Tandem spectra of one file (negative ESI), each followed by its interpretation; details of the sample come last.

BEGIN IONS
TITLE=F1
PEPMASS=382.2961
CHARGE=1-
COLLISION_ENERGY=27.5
59.0137 100 C2H3O2-
END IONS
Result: Ion formula C22H40NO4-; adduct and structure open.

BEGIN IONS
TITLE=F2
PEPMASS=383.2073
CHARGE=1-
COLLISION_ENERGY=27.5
365.1965 100 C20H29O6-
383.2068 18 C20H31O7- precursor
73.0295 15 C3H5O2-
135.0452 14 C8H7O2-
366.2001 13
59.0138 9 C2H3O2-
293.1756 8 C17H25O4-
353.1965 6 C19H29O6-
191.0560 5 C7H11O6-
296.1134 5
END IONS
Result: Likely formula C20H32O7 ([M-H]-, ion C20H31O7-).

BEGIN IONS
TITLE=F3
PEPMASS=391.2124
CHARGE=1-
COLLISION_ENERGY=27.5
59.0137 100 C2H3O2-
END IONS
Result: Likely formula C22H32O6 ([M-H]-, ion C22H31O6-).

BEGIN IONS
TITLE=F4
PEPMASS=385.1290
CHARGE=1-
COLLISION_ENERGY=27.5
137.0244 100 C7H5O3-
165.0192 67 C8H5O4-
288.0637 26 C15H12O6-•
385.1291 24 C21H21O7- precursor
122.0374 14 C7H6O2-•
125.0244 13 C6H5O3-
83.0139 12 C4H3O2-
150.0322 9
164.0115 8
109.0293 7 C6H5O2-
END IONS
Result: Likely formula C21H22O7 ([M-H]-, ion C21H21O7-).

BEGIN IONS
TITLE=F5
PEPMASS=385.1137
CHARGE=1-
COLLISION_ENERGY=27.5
121.0295 100 C7H5O2-
385.1137 37 C17H21O10- precursor
267.0719 35
263.0767 29
113.0244 16 C5H5O3-
85.0294 16 C4H5O2-
59.0137 14 C2H3O2-
71.0137 13 C3H3O2-
249.0612 11 C9H13O8-
91.0553 7
END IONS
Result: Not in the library, but it fragments like 6-(3-benzoyloxy-2-hydroxypropoxy)-3,4,5-trihydroxyoxane-2-carboxylic acid (O=C(OCC(O)COC1OC(C(=O)O)C(O)C(O)C1O)c1ccccc1) offset by +14.0157 = +CH2. That gives C17H22O10 ([M-H]-). Most simply one more CH2 (methylated form or homolog), position undetermined. The link is tentative.

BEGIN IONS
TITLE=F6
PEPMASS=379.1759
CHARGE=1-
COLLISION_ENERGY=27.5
72.9930 100 C2HO3-
361.1654 10 C20H25O6-
379.1755 4 C20H27O7- precursor
END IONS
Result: Likely formula C20H28O7 ([M-H]-, ion C20H27O7-). Likely class: Prenol lipids.
Structure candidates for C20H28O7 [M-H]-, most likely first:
- C=C1C2CCC3C45C(=O)OC(O)(C(O)C4C(C)(C)CCC5O)C3(C1O)C2O 0.12
- something else 0.88

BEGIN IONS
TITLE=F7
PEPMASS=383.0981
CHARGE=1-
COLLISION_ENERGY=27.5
59.0138 100 C2H3O2-
137.0243 11 C7H5O3-
93.0346 7 C6H5O-
125.0244 6 C6H5O3-
END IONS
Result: Likely formula C17H20O10 ([M-H]-, ion C17H19O10-).

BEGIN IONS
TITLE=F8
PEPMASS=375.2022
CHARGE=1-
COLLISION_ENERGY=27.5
59.0138 100 C2H3O2-
END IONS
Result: Ion formula C18H31O8-; adduct and structure open.

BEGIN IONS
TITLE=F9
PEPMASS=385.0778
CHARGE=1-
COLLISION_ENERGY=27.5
191.0559 100 C7H11O6-
149.0243 28 C8H5O3-
193.0140 24 C9H5O5-
93.0345 23 C6H5O-
173.0452 20 C7H9O5-
385.0763 17 C16H17O11- precursor
85.0294 16 C4H5O2-
139.0401 14 C7H7O3-
137.0243 14 C7H5O3-
189.0190 13
END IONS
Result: Ion formula C16H17O11-; adduct and structure open. Likely class: Organooxygen compounds.

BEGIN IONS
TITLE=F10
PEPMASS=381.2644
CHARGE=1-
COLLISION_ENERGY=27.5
199.1338 100 C11H19O3-
181.1233 35 C11H17O2-
179.1077 10 C11H15O2-
200.1373 6
363.2539 6 C22H35O4-
381.2654 5 C22H37O5- precursor
152.9956 5
165.1284 5 C11H17O-
END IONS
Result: Ion formula C22H37O5-; adduct and structure open.

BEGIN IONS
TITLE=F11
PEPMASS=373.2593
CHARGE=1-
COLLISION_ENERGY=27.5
331.2487 100 C18H35O5-
373.2591 49 C20H37O6- precursor
59.0138 33 C2H3O2-
313.2382 18 C18H33O4-
57.0345 13 C3H5O-
332.2520 12
85.0658 9 C5H9O-
143.1077 9 C8H15O2-
183.1389 7 C11H19O2-
285.2429 5
END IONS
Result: Ion formula C20H37O6-; adduct and structure open.

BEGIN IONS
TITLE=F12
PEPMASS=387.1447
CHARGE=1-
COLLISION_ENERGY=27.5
289.0716 100 C15H13O6-
387.1446 42 C21H23O7- precursor
109.0294 31 C6H5O2-
123.0452 23 C7H7O2-
245.0818 21 C14H13O4-
125.0243 18 C6H5O3-
203.0712 17 C12H11O3-
343.1187 16 C19H19O6-
205.0502 13 C11H9O4-
137.0244 11 C7H5O3-
END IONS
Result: Likely formula C21H24O7 ([M-H]-, ion C21H23O7-). Likely class: Flavonoids.

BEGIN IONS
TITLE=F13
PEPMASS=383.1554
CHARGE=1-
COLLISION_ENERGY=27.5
383.1552 100 C15H27O11- precursor
251.1133 65 C10H19O7-
71.0138 55 C3H3O2-
101.0244 49 C4H5O3-
59.0138 29 C2H3O2-
161.0454 25 C6H9O5-
73.0294 23 C3H5O2-
89.0244 22 C3H5O3-
85.0295 22 C4H5O2-
113.0244 20 C5H5O3-
END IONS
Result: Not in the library, but it fragments like a known compound (CCCOC1OC(CO)C(O)C(O)C1OC1OCC(O)C(O)C1O) offset by +30.0106 = +CH2O. So [M-H]- of C15H28O11. The scaffold is a hypothesis.

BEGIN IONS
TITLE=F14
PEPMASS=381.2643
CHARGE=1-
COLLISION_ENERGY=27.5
295.1911 100 C17H27O4-
277.1807 75 C17H25O3-
279.1962 24 C17H27O3-
363.2537 17 C22H35O4-
296.1949 9
152.9958 8
278.1840 8
78.9590 7
381.2635 6 C22H37O5- precursor
END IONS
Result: Likely formula C22H38O5 ([M-H]-, ion C22H37O5-). Likely class: Fatty Acyls.

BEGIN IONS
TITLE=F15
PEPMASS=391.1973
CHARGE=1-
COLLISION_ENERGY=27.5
59.0138 100 C2H3O2-
71.0138 20 C3H3O2-
349.1865 19 C16H29O8-
101.0244 18 C4H5O3-
89.0244 16 C3H5O3-
73.0294 11 C3H5O2-
113.0245 9 C5H5O3-
187.1339 8 C10H19O3-
191.0562 7 C7H11O6-
85.0295 6 C4H5O2-
END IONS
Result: Likely formula C18H32O9 ([M-H]-, ion C18H31O9-). Likely class: Prenol lipids.

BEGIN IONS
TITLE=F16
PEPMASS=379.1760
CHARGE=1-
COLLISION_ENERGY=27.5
72.9930 100 C2HO3-
361.1650 15
END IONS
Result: Likely formula C20H28O7 ([M-H]-, ion C20H27O7-). Likely class: Prenol lipids.
Structure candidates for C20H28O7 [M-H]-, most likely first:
- C=C1C2CCC3C45C(=O)OC(O)(C(O)C4C(C)(C)CCC5O)C3(C1O)C2O 0.12
- something else 0.88

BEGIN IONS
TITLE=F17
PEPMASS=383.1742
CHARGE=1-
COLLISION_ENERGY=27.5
96.9601 100 HO4S-
383.1741 83 C16H31O8S- precursor
59.0138 15 C2H3O2-
321.1736 7
303.2175 5 C16H31O5-
323.1523 5
END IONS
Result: Likely formula C16H32O8S ([M-H]-, ion C16H31O8S-).

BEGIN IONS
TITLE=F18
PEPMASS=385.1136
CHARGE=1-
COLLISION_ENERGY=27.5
267.0718 100 C9H15O9-
96.9600 36
113.0244 33 C5H5O3-
85.0295 25 C4H5O2-
385.1131 24 C17H21O10- precursor
71.0137 23 C3H3O2-
59.0137 17 C2H3O2-
75.0087 14 C2H3O3-
249.0613 9 C9H13O8-
191.0559 9 C7H11O6-
END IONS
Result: Likely formula C17H22O10 ([M-H]-, ion C17H21O10-). Likely class: Organooxygen compounds.
Structure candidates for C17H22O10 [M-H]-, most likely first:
- O=C(Cc1ccccc1)OCC(O)COC1OC(C(=O)O)C(O)C(O)C1O (in silico) 0.12
- O=C(Cc1ccccc1)OCC(CO)OC1OC(C(=O)O)C(O)C(O)C1O (in silico) 0.03
- something else 0.85

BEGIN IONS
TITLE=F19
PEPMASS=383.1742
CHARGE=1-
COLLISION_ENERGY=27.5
96.9601 100 HO4S-
383.1740 69 C16H31O8S- precursor
303.2173 11 C16H31O5-
END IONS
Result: Likely formula C16H32O8S ([M-H]-, ion C16H31O8S-).

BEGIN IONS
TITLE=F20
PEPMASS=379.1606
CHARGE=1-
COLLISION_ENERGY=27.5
379.1605 100 C16H27O10- precursor
129.0921 79 C7H13O2-
113.0244 30 C5H5O3-
85.0295 21 C4H5O2-
59.0138 18 C2H3O2-
71.0138 18 C3H3O2-
75.0087 17 C2H3O3-
99.0088 11 C4H3O3-
267.0721 10 C9H15O9-
87.0088 8 C3H3O3-
END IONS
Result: Likely formula C16H28O10 ([M-H]-, ion C16H27O10-). Likely class: Fatty Acyls.

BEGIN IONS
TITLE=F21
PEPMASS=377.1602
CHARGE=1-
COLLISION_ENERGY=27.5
72.9930 100 C2HO3-
359.1495 37 C20H23O6-
377.1600 9 C20H25O7- precursor
96.9601 9
135.0452 6 C8H7O2-
151.0764 6 C9H11O2-
360.1534 5
333.1700 5
END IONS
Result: Likely formula C20H26O7 ([M-H]-, ion C20H25O7-).

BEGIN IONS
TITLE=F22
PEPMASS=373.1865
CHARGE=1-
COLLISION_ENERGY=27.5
59.0138 100 C2H3O2-
71.0138 8 C3H3O2-
101.0244 8 C4H5O3-
73.0294 7 C3H5O2-
89.0243 5 C3H5O3-
END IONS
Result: Likely formula C18H30O8 ([M-H]-, ion C18H29O8-).

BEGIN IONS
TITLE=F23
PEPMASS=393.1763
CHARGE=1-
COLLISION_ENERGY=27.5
393.1763 100 C17H29O10- precursor
261.1340 64 C12H21O6-
59.0138 48 C2H3O2-
101.0244 42 C4H5O3-
71.0138 41 C3H3O2-
85.0295 22 C4H5O2-
73.0294 21 C3H5O2-
113.0244 18 C5H5O3-
161.0454 16 C6H9O5-
191.0558 13 C7H11O6-
END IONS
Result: Ion formula C17H29O10-; adduct and structure open. Likely class: Fatty Acyls.

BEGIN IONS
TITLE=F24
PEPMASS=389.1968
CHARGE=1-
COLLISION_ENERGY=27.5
59.0137 100 C2H3O2-
61.9883 8
329.1754 5 C20H25O4-
END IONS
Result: Likely formula C22H30O6 ([M-H]-, ion C22H29O6-).

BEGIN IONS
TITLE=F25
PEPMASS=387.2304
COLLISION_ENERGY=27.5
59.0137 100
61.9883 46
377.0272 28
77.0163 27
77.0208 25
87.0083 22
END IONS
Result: Not annotated.

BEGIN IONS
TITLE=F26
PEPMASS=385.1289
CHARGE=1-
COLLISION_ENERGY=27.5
137.0244 100 C7H5O3-
165.0192 57 C8H5O4-
125.0244 47 C6H5O3-
385.1289 37 C21H21O7- precursor
367.1183 35 C21H19O6-
175.0762 23 C11H11O2-
229.0867 22 C14H13O3-
167.0349 22 C8H7O4-
164.0115 17
247.0970 17
END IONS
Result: Likely formula C21H22O7 ([M-H]-, ion C21H21O7-).

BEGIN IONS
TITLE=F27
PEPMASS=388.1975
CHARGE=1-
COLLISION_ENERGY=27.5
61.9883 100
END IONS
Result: Ion formula C18H30NO8-; adduct and structure open.

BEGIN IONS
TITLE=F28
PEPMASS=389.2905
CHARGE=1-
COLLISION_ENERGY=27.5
59.0137 100 C2H3O2-
END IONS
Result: Ion formula C21H41O6-; adduct and structure open.

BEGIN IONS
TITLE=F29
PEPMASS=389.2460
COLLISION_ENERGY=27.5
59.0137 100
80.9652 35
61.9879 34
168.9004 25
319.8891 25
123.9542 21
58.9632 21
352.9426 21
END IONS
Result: No confident match or formula.

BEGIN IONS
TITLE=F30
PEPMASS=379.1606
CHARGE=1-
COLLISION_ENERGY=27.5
89.0244 100 C3H5O3-
59.0138 81 C2H3O2-
71.0138 53 C3H3O2-
149.0455 46 C5H9O5-
379.1604 40 C16H27O10- precursor
101.0244 38 C4H5O3-
99.0088 19 C4H3O3-
119.0349 18 C4H7O4-
113.0244 16 C5H5O3-
73.0294 15 C3H5O2-
END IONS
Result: Ion formula C16H27O10-; adduct and structure open. Likely class: Fatty Acyls.

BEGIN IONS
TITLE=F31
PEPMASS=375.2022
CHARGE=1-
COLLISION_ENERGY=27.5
59.0138 100 C2H3O2-
END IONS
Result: Ion formula C18H31O8-; adduct and structure open.

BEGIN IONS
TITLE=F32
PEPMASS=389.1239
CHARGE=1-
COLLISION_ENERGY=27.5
227.0712 100 C14H11O3-
185.0606 12 C12H9O2-
228.0746 8
143.0501 7 C10H7O-
59.0138 7
END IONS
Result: Putatively Piceid (C20H22O8, [M-H]-): C(=Cc1cc(O)cc(OC2OC(CO)C(O)C(O)C2O)c1)c1ccc(O)cc1 Isomers are not excluded. Compound class: Phenylpropanoids and polyketides > Stilbenes.

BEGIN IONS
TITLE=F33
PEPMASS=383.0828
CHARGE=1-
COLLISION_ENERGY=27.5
191.0559 100 C7H11O6-
85.0294 8 C4H5O2-
192.0593 5
END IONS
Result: Ion formula probably C13H19O13-.

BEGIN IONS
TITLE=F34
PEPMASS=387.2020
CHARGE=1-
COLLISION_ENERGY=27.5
387.2021 100 C19H31O8- precursor
59.0138 52 C2H3O2-
71.0138 37 C3H3O2-
101.0244 29 C4H5O3-
89.0244 29 C3H5O3-
113.0244 15 C5H5O3-
225.1494 14 C13H21O3-
119.0349 14 C4H7O4-
85.0295 13 C4H5O2-
73.0294 6 C3H5O2-
END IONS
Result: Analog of 2-(6-hydroxy-2,6-dimethylocta-2,7-dienoxy)-6-(hydroxymethyl)oxane-3,4,5-triol (C=CC(C)(O)CCC=C(C)COC1OC(CO)C(O)C(O)C1O); mass difference +56.0262, +C3H4O. Likely C19H32O8, observed as [M-H]-.

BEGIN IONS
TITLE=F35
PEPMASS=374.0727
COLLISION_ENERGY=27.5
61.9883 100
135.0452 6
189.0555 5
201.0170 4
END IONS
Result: Unknown.

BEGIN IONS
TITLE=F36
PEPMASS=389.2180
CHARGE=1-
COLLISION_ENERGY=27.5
303.2175 100 C16H31O5-
59.0138 66 C2H3O2-
345.2270 33
285.2064 21
61.9883 19
96.9597 15
257.2118 12 C15H29O3-
129.0921 11 C7H13O2-
304.2202 10
68.0252 8
END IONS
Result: Ion formula C19H33O8-; adduct and structure open.

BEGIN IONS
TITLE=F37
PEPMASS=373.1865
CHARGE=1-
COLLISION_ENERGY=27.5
59.0138 100 C2H3O2-
71.0138 7 C3H3O2-
END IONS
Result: Likely formula C18H30O8 ([M-H]-, ion C18H29O8-).

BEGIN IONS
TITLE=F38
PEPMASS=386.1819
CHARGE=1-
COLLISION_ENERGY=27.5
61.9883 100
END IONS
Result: Ion formula C18H28NO8-; adduct and structure open.

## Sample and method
Source given for the study: Coffea arabica
Instrument: Q Exactive
Dataset: Reference metabolome of Coffea arabica, several tissues, redundant spectra removed
